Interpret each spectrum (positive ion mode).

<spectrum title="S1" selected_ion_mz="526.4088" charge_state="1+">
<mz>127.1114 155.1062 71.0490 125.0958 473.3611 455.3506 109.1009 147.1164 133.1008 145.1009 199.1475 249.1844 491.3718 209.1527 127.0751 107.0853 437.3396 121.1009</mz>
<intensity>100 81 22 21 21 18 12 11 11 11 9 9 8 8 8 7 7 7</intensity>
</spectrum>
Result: Ion formula C30H56NO6+; adduct and structure open. Observed at 6.5 min.
Annotated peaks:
491.3718 C30H51O5+ (loss of H2O + NH3)
473.3611 C30H49O4+ (loss of 2 H2O + NH3)
455.3506 C30H47O3+ (loss of H9NO3)
437.3396 C30H45O2+ (loss of H11NO4)
249.1844 C16H25O2+
209.1527 C13H21O2+
199.1475 C15H19+
155.1062 C9H15O2+
147.1164 C11H15+
145.1009 C11H13+
133.1008 C10H13+
127.1114 C8H15O+
127.0751 C7H11O2+
125.0958 C8H13O+
109.1009 C8H13+
107.0853 C8H11+
71.0490 C4H7O+

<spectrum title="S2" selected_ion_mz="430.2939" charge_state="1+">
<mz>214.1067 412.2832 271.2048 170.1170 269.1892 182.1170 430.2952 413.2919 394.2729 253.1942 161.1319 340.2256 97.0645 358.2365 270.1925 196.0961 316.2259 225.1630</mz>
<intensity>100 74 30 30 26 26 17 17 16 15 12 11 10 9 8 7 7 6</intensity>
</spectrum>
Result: Level 3: C26H39NO4 | [M+H]+ | C1=CC2CC(C)CC(C)C2C(C(=O)c2c(O)c(C(C)CC)n(C)c2O)C1C1(C)OC1C or isomer. Observed at 6.7 min.
Annotated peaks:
430.2952 C26H40NO4+ precursor
412.2832 C26H38NO3+ (loss of H2O)
394.2729 C26H36NO2+ (loss of 2 H2O)
358.2365 C22H32NO3+ (loss of C4H8O)
340.2256 C22H30NO2+ (loss of C4H10O2)
316.2259 C20H30NO2+
225.1630 C17H21+
214.1067 C10H16NO4+
196.0961 C10H14NO3+
182.1170 C10H16NO2+
170.1170 C9H16NO2+
161.1319 C12H17+
97.0645 C6H9O+

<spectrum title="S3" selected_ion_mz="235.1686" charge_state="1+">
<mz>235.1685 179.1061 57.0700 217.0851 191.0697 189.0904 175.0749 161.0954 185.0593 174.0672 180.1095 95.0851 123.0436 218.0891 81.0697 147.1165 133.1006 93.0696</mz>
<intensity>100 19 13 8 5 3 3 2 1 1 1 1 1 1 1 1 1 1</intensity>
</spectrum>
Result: C15H23O2+; most likely C15H22O2 as [M+H]+. No structure assigned. Observed at 6.8 min.
Annotated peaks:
235.1685 C15H23O2+ precursor
179.1061 C11H15O2+ (loss of C4H8)
161.0954 C11H13O+ (loss of C4H10O)
123.0436 C7H7O2+
95.0851 C7H11+
57.0700 C4H9+
Ranked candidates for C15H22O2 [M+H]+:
3,5-Ditert-butyl-4-hydroxybenzaldehyde, CC(C)(C)c1cc(C=O)cc(C(C)(C)C)c1O 0.39
3,5-Di-tert-butylsalicylaldehyde, CC(C)(C)c1cc(C=O)c(O)c(C(C)(C)C)c1 0.19
3,5-Di-tert-butylbenzoic acid, CC(C)(C)c1cc(C(=O)O)cc(C(C)(C)C)c1 0.04
none of these 0.38

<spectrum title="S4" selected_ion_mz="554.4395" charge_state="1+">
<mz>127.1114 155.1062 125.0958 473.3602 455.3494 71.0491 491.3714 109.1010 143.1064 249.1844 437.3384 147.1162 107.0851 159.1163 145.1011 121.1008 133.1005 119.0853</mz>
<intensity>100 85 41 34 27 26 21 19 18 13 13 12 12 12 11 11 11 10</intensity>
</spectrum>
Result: C32H60NO6+; most likely C32H56O6 as [M+NH4]+. No structure assigned. Class: Prenol lipids. Observed at 6.6 min.
Annotated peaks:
491.3714 C30H51O5+ (loss of C2H9NO)
473.3602 C30H49O4+ (loss of C2H11NO2)
455.3494 C30H47O3+ (loss of C2H13NO3)
249.1844 C16H25O2+
159.1163 C12H15+
155.1062 C9H15O2+
147.1162 C11H15+
145.1011 C11H13+
143.1064 C8H15O2+
133.1005 C10H13+
127.1114 C8H15O+
125.0958 C8H13O+
119.0853 C9H11+
109.1010 C8H13+
107.0851 C8H11+
71.0491 C4H7O+

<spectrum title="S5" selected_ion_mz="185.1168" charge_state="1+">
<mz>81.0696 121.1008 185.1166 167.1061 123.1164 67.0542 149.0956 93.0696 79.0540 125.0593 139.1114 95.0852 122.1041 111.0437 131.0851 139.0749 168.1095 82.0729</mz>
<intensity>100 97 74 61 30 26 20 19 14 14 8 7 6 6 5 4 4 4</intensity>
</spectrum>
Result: C10H17O3+; most likely C10H16O3 as [M+H]+. No structure assigned. Observed at 6.8 min.
Annotated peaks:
185.1166 C10H17O3+ precursor
167.1061 C10H15O2+ (loss of H2O)
149.0956 C10H13O+ (loss of 2 H2O)
139.1114 C9H15O+ (loss of CH2O2)
139.0749 C8H11O2+ (loss of C2H6O)
131.0851 C10H11+ (loss of 3 H2O)
125.0593 C7H9O2+ (loss of C3H8O)
123.1164 C9H15+ (loss of CH2O3)
111.0437 C6H7O2+ (loss of C4H10O)
95.0852 C7H11+ (loss of C3H6O3)
93.0696 C7H9+ (loss of C3H8O3)
81.0696 C6H9+
79.0540 C6H7+
67.0542 C5H7+

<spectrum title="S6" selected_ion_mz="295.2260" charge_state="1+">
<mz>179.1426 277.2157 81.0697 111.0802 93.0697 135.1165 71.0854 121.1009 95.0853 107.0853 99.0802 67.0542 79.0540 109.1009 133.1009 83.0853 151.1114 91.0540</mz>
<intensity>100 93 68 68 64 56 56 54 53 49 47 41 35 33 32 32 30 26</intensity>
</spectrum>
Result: C18H31O3+; most likely C18H30O3 as [M+H]+. No structure assigned. Observed at 6.7 min.
Annotated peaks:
277.2157 C18H29O2+ (loss of H2O)
179.1426 C12H19O+
151.1114 C10H15O+
135.1165 C10H15+
133.1009 C10H13+
111.0802 C7H11O+
109.1009 C8H13+
107.0853 C8H11+
99.0802 C6H11O+
95.0853 C7H11+
93.0697 C7H9+
91.0540 C7H7+
83.0853 C6H11+
81.0697 C6H9+
79.0540 C6H7+
71.0854 C5H11+
67.0542 C5H7+

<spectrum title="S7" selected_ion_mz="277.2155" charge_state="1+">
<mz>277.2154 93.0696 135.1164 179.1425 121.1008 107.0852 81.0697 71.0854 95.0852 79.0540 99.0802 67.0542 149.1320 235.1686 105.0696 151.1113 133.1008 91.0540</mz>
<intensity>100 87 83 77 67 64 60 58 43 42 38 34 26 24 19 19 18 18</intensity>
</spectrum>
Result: Ion formula C18H29O2+; adduct and structure open. Observed at 6.7 min.
Annotated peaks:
277.2154 C18H29O2+ precursor
235.1686 C15H23O2+ (loss of C3H6)
179.1425 C12H19O+ (loss of C6H10O)
151.1113 C10H15O+
149.1320 C11H17+
135.1164 C10H15+
133.1008 C10H13+
107.0852 C8H11+
105.0696 C8H9+
99.0802 C6H11O+
95.0852 C7H11+
93.0696 C7H9+
91.0540 C7H7+
81.0697 C6H9+
79.0540 C6H7+
71.0854 C5H11+
67.0542 C5H7+

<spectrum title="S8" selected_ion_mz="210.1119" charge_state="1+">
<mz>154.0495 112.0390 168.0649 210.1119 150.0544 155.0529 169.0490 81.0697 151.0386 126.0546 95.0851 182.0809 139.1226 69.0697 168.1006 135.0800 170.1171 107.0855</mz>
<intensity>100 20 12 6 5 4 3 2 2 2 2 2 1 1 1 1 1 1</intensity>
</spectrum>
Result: C11H16NO3+; most likely C11H15NO3 as [M+H]+. No structure assigned. Observed at 6.7 min.
Annotated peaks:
210.1119 C11H16NO3+ precursor
168.0649 C8H10NO3+ (loss of C3H6)
154.0495 C7H8NO3+ (loss of C4H8)
150.0544 C8H8NO2+ (loss of C3H8O)
112.0390 C5H6NO2+ (loss of C6H10O)

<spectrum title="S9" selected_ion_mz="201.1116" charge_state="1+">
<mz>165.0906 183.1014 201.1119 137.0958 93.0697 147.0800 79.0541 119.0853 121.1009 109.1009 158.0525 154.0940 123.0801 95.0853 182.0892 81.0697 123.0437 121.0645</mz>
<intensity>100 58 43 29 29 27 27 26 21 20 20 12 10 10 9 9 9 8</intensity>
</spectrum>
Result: Ion formula C10H17O4+; adduct and structure open. Observed at 6.6 min.
Annotated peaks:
201.1119 C10H17O4+ precursor
183.1014 C10H15O3+ (loss of H2O)
165.0906 C10H13O2+ (loss of 2 H2O)
147.0800 C10H11O+ (loss of 3 H2O)
137.0958 C9H13O+ (loss of CH2O2 + H2O)
123.0801 C8H11O+ (loss of C2H6O3)
123.0437 C7H7O2+ (loss of C3H10O2)
121.0645 C8H9O+ (loss of C2H8O3)
119.0853 C9H11+ (loss of CH6O4)
109.1009 C8H13+ (loss of C2H4O4)
95.0853 C7H11+
93.0697 C7H9+
81.0697 C6H9+
79.0541 C6H7+

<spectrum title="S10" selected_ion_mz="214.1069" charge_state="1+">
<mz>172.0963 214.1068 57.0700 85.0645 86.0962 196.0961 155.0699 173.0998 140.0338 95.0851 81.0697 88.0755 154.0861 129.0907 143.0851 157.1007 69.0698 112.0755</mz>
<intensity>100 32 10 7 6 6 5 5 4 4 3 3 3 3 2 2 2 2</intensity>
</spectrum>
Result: Ion formula C10H16NO4+; adduct and structure open. Possibly formed in the source. Observed at 6.7 min.
Annotated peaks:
214.1068 C10H16NO4+ precursor
196.0961 C10H14NO3+ (loss of H2O)
172.0963 C8H14NO3+ (loss of C2H2O)
155.0699 C8H11O3+ (loss of C2H5NO)
86.0962 C5H12N+
85.0645 C5H9O+
57.0700 C4H9+

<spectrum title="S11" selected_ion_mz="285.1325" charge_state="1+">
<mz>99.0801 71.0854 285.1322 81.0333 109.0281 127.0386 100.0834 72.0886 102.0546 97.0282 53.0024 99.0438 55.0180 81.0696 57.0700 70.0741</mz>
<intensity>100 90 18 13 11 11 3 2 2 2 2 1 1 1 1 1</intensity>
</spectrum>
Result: Best ion formula, uncertain: C14H21O6+. Observed at 6.9 min.
Annotated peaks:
285.1322 C14H21O6+ precursor
127.0386 C6H7O3+
109.0281 C6H5O2+
99.0801 C6H11O+
81.0333 C5H5O+
71.0854 C5H11+

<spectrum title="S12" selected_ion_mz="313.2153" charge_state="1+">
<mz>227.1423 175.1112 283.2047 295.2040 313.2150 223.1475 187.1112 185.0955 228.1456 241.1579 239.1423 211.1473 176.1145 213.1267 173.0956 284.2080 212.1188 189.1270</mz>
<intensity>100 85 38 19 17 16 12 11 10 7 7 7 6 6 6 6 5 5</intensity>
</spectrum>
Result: Ion formula C21H29O2+; adduct and structure open. Observed at 6.6 min.
Annotated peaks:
313.2150 C21H29O2+ precursor
295.2040 C21H27O+ (loss of H2O)
283.2047 C20H27O+ (loss of CH2O)
241.1579 C17H21O+ (loss of C4H8O)
239.1423 C17H19O+ (loss of C4H10O)
227.1423 C16H19O+ (loss of C5H10O)
223.1475 C17H19+ (loss of C4H10O2)
213.1267 C15H17O+
211.1473 C16H19+
189.1270 C13H17O+
187.1112 C13H15O+
185.0955 C13H13O+
175.1112 C12H15O+
173.0956 C12H13O+

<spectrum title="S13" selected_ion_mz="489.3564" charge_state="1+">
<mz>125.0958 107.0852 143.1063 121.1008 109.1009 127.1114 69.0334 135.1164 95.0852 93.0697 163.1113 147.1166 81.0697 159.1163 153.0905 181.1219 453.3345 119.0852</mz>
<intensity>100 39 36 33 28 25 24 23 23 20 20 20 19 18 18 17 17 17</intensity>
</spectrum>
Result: Ion formula C30H49O5+; adduct and structure open. Class: Prenol lipids. Observed at 6.6 min.
Annotated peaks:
453.3345 C30H45O3+ (loss of 2 H2O)
181.1219 C11H17O2+
163.1113 C11H15O+
159.1163 C12H15+
153.0905 C9H13O2+
147.1166 C11H15+
143.1063 C8H15O2+
135.1164 C10H15+
127.1114 C8H15O+
125.0958 C8H13O+
119.0852 C9H11+
109.1009 C8H13+
107.0852 C8H11+
95.0852 C7H11+
93.0697 C7H9+
81.0697 C6H9+
69.0334 C4H5O+

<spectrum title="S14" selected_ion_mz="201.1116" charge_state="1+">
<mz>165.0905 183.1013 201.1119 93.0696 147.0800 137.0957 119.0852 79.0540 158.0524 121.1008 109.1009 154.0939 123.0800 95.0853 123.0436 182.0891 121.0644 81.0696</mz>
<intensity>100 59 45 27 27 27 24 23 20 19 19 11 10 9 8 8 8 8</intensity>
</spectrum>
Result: Ion formula C10H17O4+; adduct and structure open. Observed at 6.8 min.
Annotated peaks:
201.1119 C10H17O4+ precursor
183.1013 C10H15O3+ (loss of H2O)
165.0905 C10H13O2+ (loss of 2 H2O)
147.0800 C10H11O+ (loss of 3 H2O)
137.0957 C9H13O+ (loss of CH2O2 + H2O)
123.0800 C8H11O+ (loss of C2H6O3)
123.0436 C7H7O2+ (loss of C3H10O2)
121.0644 C8H9O+ (loss of C2H8O3)
119.0852 C9H11+ (loss of CH6O4)
109.1009 C8H13+ (loss of C2H4O4)
95.0853 C7H11+
93.0696 C7H9+
81.0696 C6H9+
79.0540 C6H7+

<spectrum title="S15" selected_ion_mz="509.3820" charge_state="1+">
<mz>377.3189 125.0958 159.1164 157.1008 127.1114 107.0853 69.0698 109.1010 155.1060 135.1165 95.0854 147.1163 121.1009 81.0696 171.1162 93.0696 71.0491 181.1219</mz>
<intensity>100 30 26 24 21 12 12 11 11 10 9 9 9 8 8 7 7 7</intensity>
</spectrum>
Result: C30H53O6+; most likely C30H52O6 as [M+H]+. No structure assigned. Observed at 6.8 min.
Annotated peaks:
377.3189 C28H41+
181.1219 C11H17O2+
171.1162 C13H15+
159.1164 C12H15+
157.1008 C12H13+
155.1060 C9H15O2+
147.1163 C11H15+
135.1165 C10H15+
127.1114 C8H15O+
125.0958 C8H13O+
109.1010 C8H13+
107.0853 C8H11+
95.0854 C7H11+
93.0696 C7H9+
81.0696 C6H9+
71.0491 C4H7O+
69.0698 C5H9+
Ranked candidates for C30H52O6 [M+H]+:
2alpha,3beta,12alpha,21,24(R),25-Hexahydroxylanost-8-ene, CC(C)(O)C(O)CCC(CO)C1CCC2(C)C3=C(CC(O)C12C)C1(C)CC(O)C(O)C(C)(C)C1CC3 0.18
none of these 0.82

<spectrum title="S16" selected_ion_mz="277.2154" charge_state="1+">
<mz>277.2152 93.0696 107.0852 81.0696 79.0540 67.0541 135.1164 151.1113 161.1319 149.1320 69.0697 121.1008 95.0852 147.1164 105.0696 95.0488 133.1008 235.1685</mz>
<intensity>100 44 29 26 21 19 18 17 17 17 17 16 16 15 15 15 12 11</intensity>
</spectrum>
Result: Ion formula C18H29O2+; adduct and structure open. Observed at 6.9 min.
Annotated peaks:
277.2152 C18H29O2+ precursor
235.1685 C15H23O2+ (loss of C3H6)
161.1319 C12H17+
151.1113 C10H15O+
149.1320 C11H17+
147.1164 C11H15+
135.1164 C10H15+
133.1008 C10H13+
107.0852 C8H11+
105.0696 C8H9+
95.0852 C7H11+
95.0488 C6H7O+
93.0696 C7H9+
81.0696 C6H9+
79.0540 C6H7+
69.0697 C5H9+
67.0541 C5H7+

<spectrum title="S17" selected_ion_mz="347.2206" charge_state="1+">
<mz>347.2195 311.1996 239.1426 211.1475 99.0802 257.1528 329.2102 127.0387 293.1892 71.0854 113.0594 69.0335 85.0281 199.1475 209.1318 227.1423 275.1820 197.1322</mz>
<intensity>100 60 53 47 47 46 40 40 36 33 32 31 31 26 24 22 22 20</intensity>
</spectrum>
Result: Precursor ion composition C21H31O4+; no structure assigned. Observed at 6.5 min.
Annotated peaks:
347.2195 C21H31O4+ precursor
329.2102 C21H29O3+ (loss of H2O)
311.1996 C21H27O2+ (loss of 2 H2O)
293.1892 C21H25O+ (loss of 3 H2O)
257.1528 C17H21O2+ (loss of C4H10O2)
227.1423 C16H19O+
211.1475 C16H19+
199.1475 C15H19+
197.1322 C15H17+
127.0387 C6H7O3+
113.0594 C6H9O2+
99.0802 C6H11O+
85.0281 C4H5O2+
71.0854 C5H11+
69.0335 C4H5O+

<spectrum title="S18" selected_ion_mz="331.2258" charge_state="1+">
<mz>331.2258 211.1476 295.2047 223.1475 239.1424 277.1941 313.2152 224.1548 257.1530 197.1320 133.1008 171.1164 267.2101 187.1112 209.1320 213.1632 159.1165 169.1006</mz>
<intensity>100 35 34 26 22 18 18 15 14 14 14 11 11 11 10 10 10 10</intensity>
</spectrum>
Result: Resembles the [M+H-2H2O]+ spectrum of 1beta-Hydroxycholic acid (CC(CCC(=O)O)C1CCC2C3C(O)CC4CC(O)CC(O)C4(C)C3CC(O)C12C, m/z 389.2686); the precursor differs by -C3H6O. Ion formula C21H31O3+. Treat the relationship as a lead only. Observed at 6.6 min.
Annotated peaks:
331.2258 C21H31O3+ precursor
313.2152 C21H29O2+ (loss of H2O)
295.2047 C21H27O+ (loss of 2 H2O)
277.1941 C21H25+ (loss of 3 H2O)
213.1632 C16H21+
211.1476 C16H19+
197.1320 C15H17+
187.1112 C13H15O+
171.1164 C13H15+
169.1006 C13H13+
159.1165 C12H15+
133.1008 C10H13+

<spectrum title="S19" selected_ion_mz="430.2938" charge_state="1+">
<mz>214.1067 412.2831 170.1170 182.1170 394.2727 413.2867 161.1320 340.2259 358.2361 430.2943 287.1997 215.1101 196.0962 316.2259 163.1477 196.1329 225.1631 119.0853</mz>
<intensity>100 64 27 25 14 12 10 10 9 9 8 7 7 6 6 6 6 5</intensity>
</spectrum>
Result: C26H39NO4, [M+H]+, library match (level 2). SMILES CCC(C)c1c(O)c(C(=O)C2C3C(C)CC(C)CC3C=CC2C2(C)OC2C)c(O)n1C. Observed at 6.6 min.
Annotated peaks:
430.2943 C26H40NO4+ precursor
412.2831 C26H38NO3+ (loss of H2O)
394.2727 C26H36NO2+ (loss of 2 H2O)
358.2361 C22H32NO3+ (loss of C4H8O)
340.2259 C22H30NO2+ (loss of C4H10O2)
316.2259 C20H30NO2+
225.1631 C17H21+
214.1067 C10H16NO4+
196.1329 C11H18NO2+
196.0962 C10H14NO3+
182.1170 C10H16NO2+
170.1170 C9H16NO2+
163.1477 C12H19+
161.1320 C12H17+
119.0853 C9H11+

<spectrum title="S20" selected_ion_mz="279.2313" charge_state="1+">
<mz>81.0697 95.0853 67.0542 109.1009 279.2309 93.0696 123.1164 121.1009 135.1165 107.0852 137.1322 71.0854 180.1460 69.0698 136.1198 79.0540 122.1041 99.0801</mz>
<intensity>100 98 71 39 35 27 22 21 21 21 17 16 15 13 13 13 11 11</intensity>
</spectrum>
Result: Ion formula C18H31O2+; adduct and structure open. Class: Fatty Acyls. Observed at 6.7 min.
Annotated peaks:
279.2309 C18H31O2+ precursor
137.1322 C10H17+
135.1165 C10H15+
123.1164 C9H15+
109.1009 C8H13+
107.0852 C8H11+
99.0801 C6H11O+
95.0853 C7H11+
93.0696 C7H9+
81.0697 C6H9+
79.0540 C6H7+
71.0854 C5H11+
69.0698 C5H9+
67.0542 C5H7+

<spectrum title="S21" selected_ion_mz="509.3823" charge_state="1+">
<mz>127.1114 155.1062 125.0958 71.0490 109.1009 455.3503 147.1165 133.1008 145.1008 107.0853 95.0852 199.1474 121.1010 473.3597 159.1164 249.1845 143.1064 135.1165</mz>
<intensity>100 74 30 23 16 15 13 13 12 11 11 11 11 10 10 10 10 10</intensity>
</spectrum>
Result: C30H53O6+; most likely C30H52O6 as [M+H]+. No structure assigned. Class: Prenol lipids. Observed at 6.6 min.
Annotated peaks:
473.3597 C30H49O4+ (loss of 2 H2O)
455.3503 C30H47O3+ (loss of 3 H2O)
249.1845 C16H25O2+
199.1474 C15H19+
159.1164 C12H15+
155.1062 C9H15O2+
147.1165 C11H15+
145.1008 C11H13+
143.1064 C8H15O2+
135.1165 C10H15+
133.1008 C10H13+
127.1114 C8H15O+
125.0958 C8H13O+
109.1009 C8H13+
107.0853 C8H11+
95.0852 C7H11+
71.0490 C4H7O+

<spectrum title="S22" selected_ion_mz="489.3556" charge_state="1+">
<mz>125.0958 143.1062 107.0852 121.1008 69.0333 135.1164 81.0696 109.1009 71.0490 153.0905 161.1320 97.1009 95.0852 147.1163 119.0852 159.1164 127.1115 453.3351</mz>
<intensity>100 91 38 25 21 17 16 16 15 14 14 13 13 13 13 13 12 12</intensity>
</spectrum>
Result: Ion formula C30H49O5+; adduct and structure open. Class: Prenol lipids. Observed at 6.8 min.
Annotated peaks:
453.3351 C30H45O3+ (loss of 2 H2O)
161.1320 C12H17+
159.1164 C12H15+
153.0905 C9H13O2+
147.1163 C11H15+
143.1062 C8H15O2+
135.1164 C10H15+
127.1115 C8H15O+
125.0958 C8H13O+
119.0852 C9H11+
109.1009 C8H13+
107.0852 C8H11+
97.1009 C7H13+
95.0852 C7H11+
81.0696 C6H9+
71.0490 C4H7O+
69.0333 C4H5O+

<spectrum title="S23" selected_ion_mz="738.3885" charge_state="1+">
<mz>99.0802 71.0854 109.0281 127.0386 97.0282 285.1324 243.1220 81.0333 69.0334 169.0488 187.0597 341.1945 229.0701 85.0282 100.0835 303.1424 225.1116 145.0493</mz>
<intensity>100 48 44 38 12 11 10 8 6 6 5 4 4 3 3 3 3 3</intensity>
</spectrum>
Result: C34H60NO16+; most likely C34H56O16 as [M+NH4]+. No structure assigned. Class: Saccharolipids. Observed at 6.9 min.
Annotated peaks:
341.1945 C18H29O6+
285.1324 C14H21O6+
243.1220 C12H19O5+
229.0701 C10H13O6+
187.0597 C8H11O5+
169.0488 C8H9O4+
127.0386 C6H7O3+
109.0281 C6H5O2+
99.0802 C6H11O+
97.0282 C5H5O2+
81.0333 C5H5O+
71.0854 C5H11+
69.0334 C4H5O+

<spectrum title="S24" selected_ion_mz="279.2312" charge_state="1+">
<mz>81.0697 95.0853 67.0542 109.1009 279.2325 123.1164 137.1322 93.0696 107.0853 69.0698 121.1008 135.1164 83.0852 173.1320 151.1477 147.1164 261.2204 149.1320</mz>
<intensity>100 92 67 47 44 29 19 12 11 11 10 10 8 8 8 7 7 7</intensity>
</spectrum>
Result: Ion formula C18H31O2+; adduct and structure open. Class: Fatty Acyls. Observed at 6.5 min.
Annotated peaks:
279.2325 C18H31O2+ precursor
261.2204 C18H29O+ (loss of H2O)
151.1477 C11H19+
149.1320 C11H17+
147.1164 C11H15+
137.1322 C10H17+
135.1164 C10H15+
123.1164 C9H15+
109.1009 C8H13+
107.0853 C8H11+
95.0853 C7H11+
93.0696 C7H9+
83.0852 C6H11+
81.0697 C6H9+
69.0698 C5H9+
67.0542 C5H7+

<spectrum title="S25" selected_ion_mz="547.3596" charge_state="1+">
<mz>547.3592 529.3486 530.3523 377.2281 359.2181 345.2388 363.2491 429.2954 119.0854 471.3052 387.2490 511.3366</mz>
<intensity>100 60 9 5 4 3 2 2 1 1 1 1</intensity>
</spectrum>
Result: C30H52NaO7+; most likely C30H52O7 as [M+Na]+. No structure assigned. Class: Prenol lipids. Observed at 6.6 min.
Annotated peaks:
547.3592 C30H52NaO7+ precursor
529.3486 C30H50NaO6+ (loss of H2O)
377.2281 C20H34NaO5+
359.2181 C20H32NaO4+
345.2388 C20H34NaO3+

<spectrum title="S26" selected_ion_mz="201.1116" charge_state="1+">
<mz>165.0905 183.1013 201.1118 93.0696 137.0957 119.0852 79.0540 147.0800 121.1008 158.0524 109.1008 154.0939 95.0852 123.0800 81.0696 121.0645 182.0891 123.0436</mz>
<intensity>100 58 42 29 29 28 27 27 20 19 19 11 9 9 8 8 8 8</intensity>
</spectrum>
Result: Ion formula C10H17O4+; adduct and structure open. Observed at 6.9 min.
Annotated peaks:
201.1118 C10H17O4+ precursor
183.1013 C10H15O3+ (loss of H2O)
165.0905 C10H13O2+ (loss of 2 H2O)
147.0800 C10H11O+ (loss of 3 H2O)
137.0957 C9H13O+ (loss of CH2O2 + H2O)
123.0800 C8H11O+ (loss of C2H6O3)
123.0436 C7H7O2+ (loss of C3H10O2)
121.0645 C8H9O+ (loss of C2H8O3)
119.0852 C9H11+ (loss of CH6O4)
109.1008 C8H13+ (loss of C2H4O4)
95.0852 C7H11+
93.0696 C7H9+
81.0696 C6H9+
79.0540 C6H7+

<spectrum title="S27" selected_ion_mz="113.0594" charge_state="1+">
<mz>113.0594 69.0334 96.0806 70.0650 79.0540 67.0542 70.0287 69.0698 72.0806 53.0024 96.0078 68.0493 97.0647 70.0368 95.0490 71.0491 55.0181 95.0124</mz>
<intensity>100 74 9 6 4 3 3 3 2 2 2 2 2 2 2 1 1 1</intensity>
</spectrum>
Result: Ion formula C6H9O2+; adduct and structure open. Observed at 6.7 min.
Annotated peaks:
113.0594 C6H9O2+ precursor
69.0698 C5H9+ (loss of CO2)
69.0334 C4H5O+ (loss of C2H4O)
67.0542 C5H7+ (loss of CH2O2)
Ranked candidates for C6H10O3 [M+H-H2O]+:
(Hydroxyethyl)methacrylate, C=C(C)C(=O)OCCO 0.39
none of these 0.61

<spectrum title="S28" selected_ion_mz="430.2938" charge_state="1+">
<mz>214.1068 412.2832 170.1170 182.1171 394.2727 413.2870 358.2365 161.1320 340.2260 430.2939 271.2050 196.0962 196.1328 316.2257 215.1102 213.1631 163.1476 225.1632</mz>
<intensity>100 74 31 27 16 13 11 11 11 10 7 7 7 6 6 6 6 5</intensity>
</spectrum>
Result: C26H39NO4, [M+H]+, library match (level 2). SMILES CCC(C)c1c(O)c(C(=O)C2C3C(C)CC(C)CC3C=CC2C2(C)OC2C)c(O)n1C. Observed at 6.9 min.
Annotated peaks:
430.2939 C26H40NO4+ precursor
412.2832 C26H38NO3+ (loss of H2O)
394.2727 C26H36NO2+ (loss of 2 H2O)
358.2365 C22H32NO3+ (loss of C4H8O)
340.2260 C22H30NO2+ (loss of C4H10O2)
316.2257 C20H30NO2+
225.1632 C17H21+
214.1068 C10H16NO4+
213.1631 C16H21+
196.1328 C11H18NO2+
196.0962 C10H14NO3+
182.1171 C10H16NO2+
170.1170 C9H16NO2+
163.1476 C12H19+
161.1320 C12H17+

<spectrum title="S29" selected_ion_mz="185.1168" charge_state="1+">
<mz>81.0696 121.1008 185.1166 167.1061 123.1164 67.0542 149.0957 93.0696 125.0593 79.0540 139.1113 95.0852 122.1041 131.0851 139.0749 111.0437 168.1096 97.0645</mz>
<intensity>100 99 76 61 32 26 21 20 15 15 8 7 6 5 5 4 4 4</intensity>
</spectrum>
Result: C10H17O3+; most likely C10H16O3 as [M+H]+. No structure assigned. Observed at 6.6 min.
Annotated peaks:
185.1166 C10H17O3+ precursor
167.1061 C10H15O2+ (loss of H2O)
149.0957 C10H13O+ (loss of 2 H2O)
139.1113 C9H15O+ (loss of CH2O2)
139.0749 C8H11O2+ (loss of C2H6O)
131.0851 C10H11+ (loss of 3 H2O)
125.0593 C7H9O2+ (loss of C3H8O)
123.1164 C9H15+ (loss of CH2O3)
111.0437 C6H7O2+ (loss of C4H10O)
95.0852 C7H11+ (loss of C3H6O3)
93.0696 C7H9+ (loss of C3H8O3)
81.0696 C6H9+
79.0540 C6H7+
67.0542 C5H7+

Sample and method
Sample origin: Alternaria
MS platform: Q Exactive
Material: fungal culture extract
Method: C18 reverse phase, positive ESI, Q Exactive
Extract: ethyl acetate
Time: 3 weeks
Title: Chemical and Genetic Fungal Diversity
MassIVE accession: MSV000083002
